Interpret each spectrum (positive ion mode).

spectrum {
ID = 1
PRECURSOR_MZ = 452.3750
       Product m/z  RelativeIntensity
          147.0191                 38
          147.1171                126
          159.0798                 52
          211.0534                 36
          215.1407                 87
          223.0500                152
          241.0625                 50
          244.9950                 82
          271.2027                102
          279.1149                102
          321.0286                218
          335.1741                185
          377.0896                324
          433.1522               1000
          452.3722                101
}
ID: No confident match or formula. Elutes at 2.1 min.

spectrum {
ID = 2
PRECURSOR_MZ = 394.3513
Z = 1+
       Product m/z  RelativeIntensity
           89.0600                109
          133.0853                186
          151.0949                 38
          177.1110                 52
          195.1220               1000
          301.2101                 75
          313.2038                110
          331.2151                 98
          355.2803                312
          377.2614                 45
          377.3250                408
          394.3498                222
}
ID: Ion C21H48NO5+, likely [M+NH4]+ of C21H44O5; structure open. Likely class: Organooxygen compounds. Elutes at 2.2 min.
Assigned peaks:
- m/z 394.3498 precursor
- m/z 377.3250 C21H45O5+ (NH3 lost)
- m/z 195.1220 C8H19O5+
Ranked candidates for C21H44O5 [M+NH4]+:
- 2-[2-[2-(2-tridecoxyethoxy)ethoxy]ethoxy]ethanol, CCCCCCCCCCCCCOCCOCCOCCOCCO (17%)
- something else (83%)

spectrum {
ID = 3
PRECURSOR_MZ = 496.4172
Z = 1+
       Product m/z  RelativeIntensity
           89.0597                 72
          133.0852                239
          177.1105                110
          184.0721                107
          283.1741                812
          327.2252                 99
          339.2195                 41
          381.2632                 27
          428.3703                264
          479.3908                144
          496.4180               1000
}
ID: The ion is C26H58NO7+. Likely class: Organooxygen compounds. Elutes at 2.4 min.
Assigned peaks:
- m/z 496.4180 precursor
- m/z 479.3908 C26H55O7+ (NH3 lost)
- m/z 428.3703 C25H50NO4+ (CH8O3 lost)
- m/z 283.1741 C12H27O7+

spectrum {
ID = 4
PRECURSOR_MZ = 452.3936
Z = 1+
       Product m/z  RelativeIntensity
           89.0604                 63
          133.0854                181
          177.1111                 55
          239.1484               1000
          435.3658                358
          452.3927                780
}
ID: Ion C24H54NO6+, likely [M+NH4]+ of C24H50O6; structure open. Likely class: Organooxygen compounds. Elutes at 2.5 min.
Assigned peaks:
- m/z 452.3927 precursor
- m/z 435.3658 C24H51O6+ (NH3 lost)
- m/z 239.1484 C10H23O6+
Ranked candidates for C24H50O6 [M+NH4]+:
- CCCCCCCCCCCCCCOCCOCCOCCOCCOCCO (43%)
- CCCCCCCCCCCCC(C)OCCOCCOCCOCCOCCO (in silico) (5%)
- something else (52%)

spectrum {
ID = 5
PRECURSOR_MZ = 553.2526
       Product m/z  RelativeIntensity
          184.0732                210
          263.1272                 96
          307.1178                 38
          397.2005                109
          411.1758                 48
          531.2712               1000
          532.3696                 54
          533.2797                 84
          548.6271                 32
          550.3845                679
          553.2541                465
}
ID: No annotation. Elutes at 2.7 min.

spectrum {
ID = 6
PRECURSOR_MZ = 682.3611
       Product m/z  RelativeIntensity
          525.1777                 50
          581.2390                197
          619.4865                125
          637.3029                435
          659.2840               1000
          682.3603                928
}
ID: Unassigned. Elutes at 2.9 min.

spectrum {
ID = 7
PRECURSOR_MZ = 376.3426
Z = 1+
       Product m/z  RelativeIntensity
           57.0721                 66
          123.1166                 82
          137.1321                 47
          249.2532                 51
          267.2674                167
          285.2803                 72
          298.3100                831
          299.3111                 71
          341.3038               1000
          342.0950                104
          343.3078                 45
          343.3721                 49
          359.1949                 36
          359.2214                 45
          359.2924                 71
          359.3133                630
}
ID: The ion is C21H46NO4+. Likely class: Glycerolipids. Elutes at 3.8 min.
Assigned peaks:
- m/z 359.3133 C21H43O4+ (NH3 lost)
- m/z 341.3038 C21H41O3+ (H2O + NH3 lost)
- m/z 298.3100 C19H40NO+ (C2H6O3 lost)
- m/z 267.2674 C18H35O+
- m/z 137.1321 C10H17+
- m/z 123.1166 C9H15+

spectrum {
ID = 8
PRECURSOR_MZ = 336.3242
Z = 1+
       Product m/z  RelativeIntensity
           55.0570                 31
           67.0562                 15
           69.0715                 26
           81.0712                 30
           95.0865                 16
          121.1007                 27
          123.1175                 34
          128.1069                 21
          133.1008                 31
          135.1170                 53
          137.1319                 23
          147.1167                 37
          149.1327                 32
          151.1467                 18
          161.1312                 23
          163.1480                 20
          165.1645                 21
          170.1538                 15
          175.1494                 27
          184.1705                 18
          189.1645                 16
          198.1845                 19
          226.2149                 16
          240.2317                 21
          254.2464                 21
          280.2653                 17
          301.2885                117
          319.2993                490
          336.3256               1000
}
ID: Best ion formula, uncertain: C22H42NO+. Elutes at 3.9 min.
Assigned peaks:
- m/z 336.3256 precursor
- m/z 319.2993 C22H39O+ (NH3 lost)
- m/z 301.2885 C22H37+ (H2O + NH3 lost)
- m/z 254.2464 C16H32NO+ (C6H10 lost)
- m/z 240.2317 C15H30NO+ (C7H12 lost)
- m/z 165.1645 C12H21+
- m/z 163.1480 C12H19+
- m/z 161.1312 C12H17+
- m/z 149.1327 C11H17+
- m/z 147.1167 C11H15+
- m/z 137.1319 C10H17+
- m/z 135.1170 C10H15+
- m/z 133.1008 C10H13+
- m/z 128.1069 C7H14NO+
- m/z 123.1175 C9H15+
- m/z 121.1007 C9H13+

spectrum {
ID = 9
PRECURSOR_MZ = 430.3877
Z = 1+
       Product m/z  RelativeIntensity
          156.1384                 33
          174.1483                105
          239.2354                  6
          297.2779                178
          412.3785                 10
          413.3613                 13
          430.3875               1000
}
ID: Ion C25H52NO4+, likely [M+H]+ of C25H51NO4; structure open. Likely class: Fatty Acyls. Elutes at 4.1 min.
Assigned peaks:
- m/z 430.3875 precursor
- m/z 413.3613 C25H49O4+ (NH3 lost)
- m/z 412.3785 C25H50NO3+ (H2O lost)
- m/z 297.2779 C19H37O2+
- m/z 174.1483 C9H20NO2+
- m/z 156.1384 C9H18NO+
Ranked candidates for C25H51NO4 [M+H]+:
- CCCCCCCCCCCCCCCC(=O)OC(C)CN(CC(C)O)CC(C)O (in silico) (17%)
- something else (83%)

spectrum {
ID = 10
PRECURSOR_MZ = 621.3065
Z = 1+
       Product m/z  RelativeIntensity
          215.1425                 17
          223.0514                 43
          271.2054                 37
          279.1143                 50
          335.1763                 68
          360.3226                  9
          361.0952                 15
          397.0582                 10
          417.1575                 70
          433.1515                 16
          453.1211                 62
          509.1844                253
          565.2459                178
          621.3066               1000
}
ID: Ion C33H51O7P2+, likely [M+H]+ of C33H50O7P2; structure open. Likely class: Benzene and substituted derivatives. Elutes at 4.7 min.
Assigned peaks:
- m/z 621.3066 precursor
- m/z 565.2459 C29H43O7P2+ (C4H8 lost)
- m/z 509.1844 C25H35O7P2+
- m/z 453.1211 C21H27O7P2+
- m/z 433.1515 C19H31O7P2+
- m/z 417.1575 C19H31O6P2+
- m/z 361.0952 C15H23O6P2+
- m/z 279.1143 C15H20O3P+
- m/z 271.2054 C19H27O+
- m/z 223.0514 C11H12O3P+
- m/z 215.1425 C15H19O+
Ranked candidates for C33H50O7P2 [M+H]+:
- CC(C)(C)c1ccc(OP2OCC3(CO2)COP(=O)(Oc2ccc(C(C)(C)C)cc2C(C)(C)C)OC3)c(C(C)(C)C)c1 (30%)
- CC(C)(C)c1ccc(OP2(=O)OCC3(CO2)COP(=O)(c2ccc(C(C)(C)C)cc2C(C)(C)C)OC3)c(C(C)(C)C)c1 (in silico) (4%)
- something else (66%)

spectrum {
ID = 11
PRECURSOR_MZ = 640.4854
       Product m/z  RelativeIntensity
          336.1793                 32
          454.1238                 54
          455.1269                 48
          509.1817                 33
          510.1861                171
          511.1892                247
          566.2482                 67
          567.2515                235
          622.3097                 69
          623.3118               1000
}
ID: Unassigned. Elutes at 4.8 min.

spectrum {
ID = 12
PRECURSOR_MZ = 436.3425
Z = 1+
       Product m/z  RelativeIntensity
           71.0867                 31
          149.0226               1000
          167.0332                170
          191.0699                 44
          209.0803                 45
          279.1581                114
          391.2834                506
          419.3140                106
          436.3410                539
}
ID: Ion C26H46NO4+, likely [M+NH4]+ of C26H42O4; structure open. Likely class: Benzene and substituted derivatives. Elutes at 5.0 min.
Assigned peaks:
- m/z 436.3410 precursor
- m/z 419.3140 C26H43O4+ (NH3 lost)
- m/z 391.2834 C24H39O4+ (C2H7N lost)
- m/z 279.1581 C16H23O4+
- m/z 209.0803 C11H13O4+
- m/z 191.0699 C11H11O3+
- m/z 167.0332 C8H7O4+
- m/z 149.0226 C8H5O3+

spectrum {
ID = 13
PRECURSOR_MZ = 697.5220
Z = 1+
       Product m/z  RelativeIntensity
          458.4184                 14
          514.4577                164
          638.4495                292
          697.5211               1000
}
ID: [M+Na]+ of SM 32:1;O2, C37H75N2O6P. Elutes at 5.2 min.
Assigned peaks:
- m/z 697.5211 precursor
- m/z 638.4495 C34H66NNaO6P+ (C3H9N lost)

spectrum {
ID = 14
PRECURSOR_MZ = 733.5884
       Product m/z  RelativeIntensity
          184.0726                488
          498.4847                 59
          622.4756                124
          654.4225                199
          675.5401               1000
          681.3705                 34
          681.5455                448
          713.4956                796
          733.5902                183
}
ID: Unknown. Elutes at 5.2 min.

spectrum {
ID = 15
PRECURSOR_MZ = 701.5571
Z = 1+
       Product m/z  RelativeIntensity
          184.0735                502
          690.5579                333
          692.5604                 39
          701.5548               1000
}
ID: Level 3: SM 34:2;O2 | C39H77N2O6P | [M+H]+. Elutes at 5.7 min.
Assigned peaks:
- m/z 701.5548 precursor
- m/z 184.0735 C5H15NO4P+

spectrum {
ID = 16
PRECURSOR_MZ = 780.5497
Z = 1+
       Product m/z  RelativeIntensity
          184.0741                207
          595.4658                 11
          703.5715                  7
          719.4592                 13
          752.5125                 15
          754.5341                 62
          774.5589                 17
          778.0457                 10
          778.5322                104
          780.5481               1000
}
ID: Fragments are those of a phosphatidylcholine. Mass fits PC 36:5, C44H78NO8P, as [M+H]+. Elutes at 5.8 min.
Assigned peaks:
- m/z 780.5481 precursor
- m/z 754.5341 C42H77NO8P+ (C2H2 lost)
- m/z 595.4658 C32H68O7P+
- m/z 184.0741 C5H15NO4P+

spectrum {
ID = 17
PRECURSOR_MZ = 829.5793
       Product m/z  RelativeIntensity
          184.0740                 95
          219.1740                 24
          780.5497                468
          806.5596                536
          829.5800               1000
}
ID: No confident match or formula. Elutes at 5.8 min.

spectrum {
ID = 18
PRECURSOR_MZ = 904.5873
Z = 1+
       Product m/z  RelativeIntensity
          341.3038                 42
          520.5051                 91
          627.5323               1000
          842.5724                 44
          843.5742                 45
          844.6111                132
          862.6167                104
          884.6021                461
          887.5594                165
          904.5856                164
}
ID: PI 38:4, C47H83O13P, [M+NH4]+; phosphatidylinositol by its class-specific fragments. Elutes at 5.9 min.
Assigned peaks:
- m/z 904.5856 precursor
- m/z 887.5594 C47H84O13P+ (NH3 lost)
- m/z 843.5742 C46H84O11P+ (CH3NO2 lost)
- m/z 627.5323 C41H71O4+
- m/z 520.5051 C34H66NO2+
- m/z 341.3038 C21H41O3+

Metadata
Run type: pooled QC
Dataset: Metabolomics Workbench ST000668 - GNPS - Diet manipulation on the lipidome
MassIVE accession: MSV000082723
